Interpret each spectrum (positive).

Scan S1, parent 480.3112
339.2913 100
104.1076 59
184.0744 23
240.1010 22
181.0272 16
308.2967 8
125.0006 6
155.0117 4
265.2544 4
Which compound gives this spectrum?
Ion formula C23H47NO7P+; adduct and structure open. Likely class: Glycerophospholipids. Confidence 1.00. It comes off at 8.1 min.
Fragment ions: 104.1076 C5H14NO+; 125.0006 C2H6O4P+; 155.0117 C3H8O5P+; 181.0272 C5H10O5P+; 184.0744 C5H15NO4P+; 240.1010 C8H19NO5P+; 308.2967 C20H38NO+; 339.2913 C21H39O3+

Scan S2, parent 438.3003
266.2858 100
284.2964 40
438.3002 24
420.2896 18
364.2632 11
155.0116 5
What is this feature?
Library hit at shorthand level: LPE O-16:1 | C21H44NO6P | [M+H]+. The chain is known only by its carbons and double bonds. Class: ether lysophosphatidylethanolamine. It comes off at 8.7 min.
Fragment ions: 155.0116 C3H8O5P+; 266.2858 C18H36N+; 284.2964 C18H38NO+; 420.2896 C21H43NO5P+ loss of H2O; 438.3002 C21H45NO6P+ precursor

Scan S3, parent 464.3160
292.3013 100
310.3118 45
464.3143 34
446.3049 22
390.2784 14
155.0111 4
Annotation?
[M+H]+ of LPE O-18:2, C23H46NO6P. Confidence 0.95. It comes off at 8.8 min.
Fragment ions: 155.0111 C3H8O5P+; 292.3013 C20H38N+; 310.3118 C20H40NO+; 390.2784 C20H41NO4P+ loss of C3H6O2; 446.3049 C23H45NO5P+ loss of H2O; 464.3143 C23H47NO6P+ precursor

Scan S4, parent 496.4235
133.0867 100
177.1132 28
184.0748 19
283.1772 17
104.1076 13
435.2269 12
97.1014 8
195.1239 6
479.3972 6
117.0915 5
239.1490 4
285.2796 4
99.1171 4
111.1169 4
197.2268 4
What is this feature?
Ion C26H58NO7+, likely [M+NH4]+ of C26H54O7; structure open. Likely class: Organooxygen compounds. Confidence 0.91. It comes off at 9.1 min.
Fragment ions: 97.1014 C7H13+; 99.1171 C7H15+; 117.0915 C6H13O2+; 195.1239 C8H19O5+; 283.1772 C12H27O7+; 479.3972 C26H55O7+ loss of NH3
Structure candidates for C26H54O7 [M+NH4]+, most likely first: 3,6,9,12,15,18-Hexaoxadotriacontan-1-ol, CCCCCCCCCCCCCCOCCOCCOCCOCCOCCOCCO: 0.40; CCCCCCCCCCCCC(C)OCCOCCOCCOCCOCCOCCO (in silico): 0.07; other: 0.53

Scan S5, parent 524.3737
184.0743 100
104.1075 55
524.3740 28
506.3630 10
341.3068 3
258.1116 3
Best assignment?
[M+H]+ of LPC 18:0, C26H54NO7P (rule-based lipid annotation). It comes off at 9.3 min.
Fragment ions: 104.1075 C5H14NO+; 184.0743 C5H15NO4P+; 506.3630 C26H53NO6P+ loss of H2O; 524.3740 C26H55NO7P+ precursor

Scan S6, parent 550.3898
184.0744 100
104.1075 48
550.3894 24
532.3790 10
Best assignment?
Level 3: LPC 20:1 | C28H56NO7P | [M+H]+. It comes off at 9.5 min.
Fragment ions: 104.1075 C5H14NO+; 184.0744 C5H15NO4P+; 532.3790 C28H55NO6P+ loss of H2O; 550.3894 C28H57NO7P+ precursor

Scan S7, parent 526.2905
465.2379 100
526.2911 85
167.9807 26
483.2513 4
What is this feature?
Best formula C24H49NO5P2S as [M+H]+; not identified further. It comes off at 9.6 min.
Fragment ions: 465.2379 C22H43O4P2S+ loss of C2H7NO; 526.2911 C24H50NO5P2S+ precursor

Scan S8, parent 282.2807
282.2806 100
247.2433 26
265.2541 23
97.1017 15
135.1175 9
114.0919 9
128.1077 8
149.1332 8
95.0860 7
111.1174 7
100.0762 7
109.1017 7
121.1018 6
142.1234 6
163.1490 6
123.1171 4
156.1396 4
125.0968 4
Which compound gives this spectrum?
C18H35NO, seen as [M+H]+: FA 18:1 amide. Double-bond position and branching are not determined. Class: fatty acid amide. It comes off at 9.8 min.
Fragment ions: 95.0860 C7H11+; 97.1017 C7H13+; 100.0762 C5H10NO+; 109.1017 C8H13+; 111.1174 C8H15+; 114.0919 C6H12NO+; 121.1018 C9H13+; 123.1171 C9H15+; 125.0968 C8H13O+; 128.1077 C7H14NO+; 135.1175 C10H15+; 142.1234 C8H16NO+; 149.1332 C11H17+; 156.1396 C9H18NO+; 247.2433 C18H31+ loss of H2O + NH3; 265.2541 C18H33O+ loss of NH3; 282.2806 C18H36NO+ precursor

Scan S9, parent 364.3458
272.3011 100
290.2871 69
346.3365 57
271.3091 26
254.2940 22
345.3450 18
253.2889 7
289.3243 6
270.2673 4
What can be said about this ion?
Not annotated. It comes off at 10.0 min.

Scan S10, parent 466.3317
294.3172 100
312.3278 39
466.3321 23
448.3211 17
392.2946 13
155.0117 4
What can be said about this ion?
Ion C23H49NO6P+, likely [M+H]+ of C23H48NO6P; structure open. Likely class: Glycerophospholipids. Confidence 0.98. It comes off at 10.3 min.
Fragment ions: 294.3172 C20H40N+; 312.3278 C20H42NO+; 392.2946 C20H43NO4P+ loss of C3H6O2; 448.3211 C23H47NO5P+ loss of H2O; 466.3321 C23H49NO6P+ precursor

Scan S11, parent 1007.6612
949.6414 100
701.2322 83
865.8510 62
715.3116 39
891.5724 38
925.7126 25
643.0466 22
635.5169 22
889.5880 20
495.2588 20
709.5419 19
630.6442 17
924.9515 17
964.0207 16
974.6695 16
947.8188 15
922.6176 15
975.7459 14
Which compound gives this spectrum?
Unassigned. It comes off at 11.2 min.

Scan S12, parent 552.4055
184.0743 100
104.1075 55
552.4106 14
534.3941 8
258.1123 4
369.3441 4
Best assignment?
[M+H]+ of LPC 20:0, C28H58NO7P (rule-based lipid annotation). It comes off at 11.3 min.
Fragment ions: 104.1075 C5H14NO+; 184.0743 C5H15NO4P+; 534.3941 C28H57NO6P+ loss of H2O; 552.4106 C28H59NO7P+ precursor

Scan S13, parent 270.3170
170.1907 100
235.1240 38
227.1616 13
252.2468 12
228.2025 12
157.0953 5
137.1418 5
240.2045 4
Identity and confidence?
Ion formula C18H40N+; adduct and structure open. Likely class: Organonitrogen compounds. Confidence 0.96. It comes off at 12.3 min.
Fragment ions: 170.1907 C11H24N+

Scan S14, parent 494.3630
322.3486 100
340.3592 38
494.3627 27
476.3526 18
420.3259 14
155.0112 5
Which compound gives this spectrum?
[M+H]+ of LPE O-20:1, C25H52NO6P. Confidence 0.91. It comes off at 12.5 min.
Fragment ions: 155.0112 C3H8O5P+; 322.3486 C22H44N+; 340.3592 C22H46NO+; 420.3259 C22H47NO4P+ loss of C3H6O2; 476.3526 C25H51NO5P+ loss of H2O; 494.3627 C25H53NO6P+ precursor

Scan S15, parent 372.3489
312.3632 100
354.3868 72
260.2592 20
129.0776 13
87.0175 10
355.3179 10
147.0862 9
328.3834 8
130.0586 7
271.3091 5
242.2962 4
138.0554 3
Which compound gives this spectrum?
Ion formula C22H46NO3+; adduct and structure open. Confidence 0.91. It comes off at 12.8 min.
Fragment ions: 260.2592 C15H34NO2+

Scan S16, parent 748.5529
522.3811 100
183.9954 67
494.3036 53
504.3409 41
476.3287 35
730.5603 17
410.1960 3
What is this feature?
No confident match or formula. It comes off at 13.6 min.

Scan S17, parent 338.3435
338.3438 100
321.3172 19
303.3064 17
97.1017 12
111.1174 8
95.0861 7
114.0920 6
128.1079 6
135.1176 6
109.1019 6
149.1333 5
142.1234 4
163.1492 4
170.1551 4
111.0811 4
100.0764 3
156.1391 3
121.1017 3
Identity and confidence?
Lipid FA 22:1 amide (C22H43NO, [M+H]+), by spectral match. Belongs to fatty acid amide. It comes off at 13.8 min.
Fragment ions: 95.0861 C7H11+; 97.1017 C7H13+; 100.0764 C5H10NO+; 109.1019 C8H13+; 111.0811 C7H11O+; 111.1174 C8H15+; 114.0920 C6H12NO+; 121.1017 C9H13+; 128.1079 C7H14NO+; 135.1176 C10H15+; 142.1234 C8H16NO+; 149.1333 C11H17+; 156.1391 C9H18NO+; 163.1492 C12H19+; 170.1551 C10H20NO+; 303.3064 C22H39+ loss of H2O + NH3; 321.3172 C22H41O+ loss of NH3; 338.3438 C22H44NO+ precursor

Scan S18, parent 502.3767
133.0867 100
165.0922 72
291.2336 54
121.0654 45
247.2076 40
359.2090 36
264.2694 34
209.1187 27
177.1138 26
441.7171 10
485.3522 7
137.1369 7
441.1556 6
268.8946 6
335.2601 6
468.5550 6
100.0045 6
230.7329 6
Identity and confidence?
Ion formula C27H52NO7+; adduct and structure open. Likely class: Benzene and substituted derivatives. Confidence 1.00. It comes off at 14.2 min.
Fragment ions: 121.0654 C8H9O+; 165.0922 C10H13O2+; 209.1187 C12H17O3+; 247.2076 C17H27O+; 264.2694 C18H34N+; 359.2090 C18H31O7+

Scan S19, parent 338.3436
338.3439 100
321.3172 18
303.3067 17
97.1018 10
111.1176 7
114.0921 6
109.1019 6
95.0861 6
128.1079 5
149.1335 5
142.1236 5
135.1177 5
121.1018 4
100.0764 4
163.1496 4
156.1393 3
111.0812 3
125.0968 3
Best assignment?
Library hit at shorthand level: FA 22:1 amide | C22H43NO | [M+H]+. Belongs to fatty acid amide. It comes off at 14.3 min.
Fragment ions: 95.0861 C7H11+; 97.1018 C7H13+; 100.0764 C5H10NO+; 109.1019 C8H13+; 111.0812 C7H11O+; 111.1176 C8H15+; 114.0921 C6H12NO+; 121.1018 C9H13+; 125.0968 C8H13O+; 128.1079 C7H14NO+; 135.1177 C10H15+; 142.1236 C8H16NO+; 149.1335 C11H17+; 156.1393 C9H18NO+; 163.1496 C12H19+; 303.3067 C22H39+ loss of H2O + NH3; 321.3172 C22H41O+ loss of NH3; 338.3439 C22H44NO+ precursor

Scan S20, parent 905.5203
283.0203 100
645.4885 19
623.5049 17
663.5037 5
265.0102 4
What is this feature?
[M+Na]+ of PI 38:6, C47H79O13P. Confidence 0.97. It comes off at 14.7 min.
Fragment ions: 283.0203 C6H13NaO9P+; 663.5037 C43H67O5+

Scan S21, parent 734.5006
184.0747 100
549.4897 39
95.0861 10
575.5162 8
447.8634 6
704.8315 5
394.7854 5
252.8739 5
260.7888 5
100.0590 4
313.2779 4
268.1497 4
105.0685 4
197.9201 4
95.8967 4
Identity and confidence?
phosphatidylserine; PS 32:1; C38H72NO10P; [M+H]+. It comes off at 15.1 min.
Fragment ions: 95.0861 C7H11+; 549.4897 C35H65O4+

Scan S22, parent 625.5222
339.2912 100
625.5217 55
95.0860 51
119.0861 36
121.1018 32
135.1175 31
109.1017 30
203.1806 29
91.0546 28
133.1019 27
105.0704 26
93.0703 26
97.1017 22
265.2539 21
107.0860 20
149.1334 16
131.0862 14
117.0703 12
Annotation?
Ion C41H69O4+, likely [M+H-H2O]+ of C41H70O5; structure open. Likely class: Glycerolipids. Confidence 0.98. It comes off at 15.5 min.
Fragment ions: 91.0546 C7H7+; 93.0703 C7H9+; 95.0860 C7H11+; 97.1017 C7H13+; 105.0704 C8H9+; 107.0860 C8H11+; 109.1017 C8H13+; 117.0703 C9H9+; 119.0861 C9H11+; 121.1018 C9H13+; 131.0862 C10H11+; 133.1019 C10H13+; 135.1175 C10H15+; 149.1334 C11H17+; 203.1806 C15H23+; 265.2539 C18H33O+; 339.2912 C21H39O3+; 625.5217 C41H69O4+ precursor

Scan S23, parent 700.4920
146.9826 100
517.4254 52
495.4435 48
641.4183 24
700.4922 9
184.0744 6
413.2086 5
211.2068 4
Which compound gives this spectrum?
Level 3: C36H72NO8P | [M+Na]+ | PC 28:0 or isomer. Class: phosphatidylcholine. It comes off at 16.2 min.
Fragment ions: 146.9826 C2H5NaO4P+; 211.2068 C14H27O+; 413.2086 C19H35NaO6P+; 495.4435 C31H59O4+; 517.4254 C31H58NaO4+; 700.4922 C36H72NNaO8P+ precursor

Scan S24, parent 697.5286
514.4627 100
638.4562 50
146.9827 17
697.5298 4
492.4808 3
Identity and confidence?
[M+Na]+ of SM 32:1;O2, C37H75N2O6P. Confidence 0.97. It comes off at 16.2 min.
Fragment ions: 146.9827 C2H5NaO4P+; 514.4627 C32H61NNaO2+; 638.4562 C34H66NNaO6P+ loss of C3H9N; 697.5298 C37H75N2NaO6P+ precursor

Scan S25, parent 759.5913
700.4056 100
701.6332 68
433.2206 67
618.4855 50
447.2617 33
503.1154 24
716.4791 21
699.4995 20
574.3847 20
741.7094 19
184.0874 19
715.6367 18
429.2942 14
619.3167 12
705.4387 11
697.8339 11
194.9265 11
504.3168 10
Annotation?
No annotation. It comes off at 16.4 min.

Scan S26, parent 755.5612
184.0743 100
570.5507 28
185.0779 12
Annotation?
Unassigned. It comes off at 16.5 min.

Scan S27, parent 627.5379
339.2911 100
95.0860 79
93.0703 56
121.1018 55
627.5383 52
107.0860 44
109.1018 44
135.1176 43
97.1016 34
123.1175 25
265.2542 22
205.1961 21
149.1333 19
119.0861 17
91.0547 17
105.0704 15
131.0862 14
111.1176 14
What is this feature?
Ion C41H71O4+, likely [M+H-H2O]+ of C41H72O5; structure open. Likely class: Glycerolipids. Confidence 0.96. It comes off at 16.8 min.
Fragment ions: 91.0547 C7H7+; 93.0703 C7H9+; 95.0860 C7H11+; 97.1016 C7H13+; 105.0704 C8H9+; 107.0860 C8H11+; 109.1018 C8H13+; 111.1176 C8H15+; 119.0861 C9H11+; 121.1018 C9H13+; 123.1175 C9H15+; 131.0862 C10H11+; 135.1176 C10H15+; 149.1333 C11H17+; 205.1961 C15H25+; 265.2542 C18H33O+; 339.2911 C21H39O3+; 627.5383 C41H71O4+ precursor

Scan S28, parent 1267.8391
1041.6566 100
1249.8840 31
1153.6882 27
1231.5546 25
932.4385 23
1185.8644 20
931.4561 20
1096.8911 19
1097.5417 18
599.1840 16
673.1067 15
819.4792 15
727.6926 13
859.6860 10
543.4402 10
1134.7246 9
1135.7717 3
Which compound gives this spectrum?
Unknown. It comes off at 16.9 min.

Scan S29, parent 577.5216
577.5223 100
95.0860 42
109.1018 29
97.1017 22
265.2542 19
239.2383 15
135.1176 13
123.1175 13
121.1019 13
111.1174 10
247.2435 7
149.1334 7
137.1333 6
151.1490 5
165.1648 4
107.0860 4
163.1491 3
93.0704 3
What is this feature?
Ion formula C37H69O4+; adduct and structure open. Likely class: Glycerolipids. Confidence 1.00. It comes off at 16.9 min.
Fragment ions: 93.0704 C7H9+; 95.0860 C7H11+; 97.1017 C7H13+; 107.0860 C8H11+; 109.1018 C8H13+; 111.1174 C8H15+; 121.1019 C9H13+; 123.1175 C9H15+; 135.1176 C10H15+; 137.1333 C10H17+; 149.1334 C11H17+; 151.1490 C11H19+; 163.1491 C12H19+; 165.1648 C12H21+; 239.2383 C16H31O+; 247.2435 C18H31+; 265.2542 C18H33O+; 577.5223 C37H69O4+ precursor

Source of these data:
Organism: Homo sapiens
Acquired on: LTQ Orbitrap Velos
Treatment: viral protein NSP5 plasmid
Time: 48 h
Material: cells
Strain: HEK293T
Data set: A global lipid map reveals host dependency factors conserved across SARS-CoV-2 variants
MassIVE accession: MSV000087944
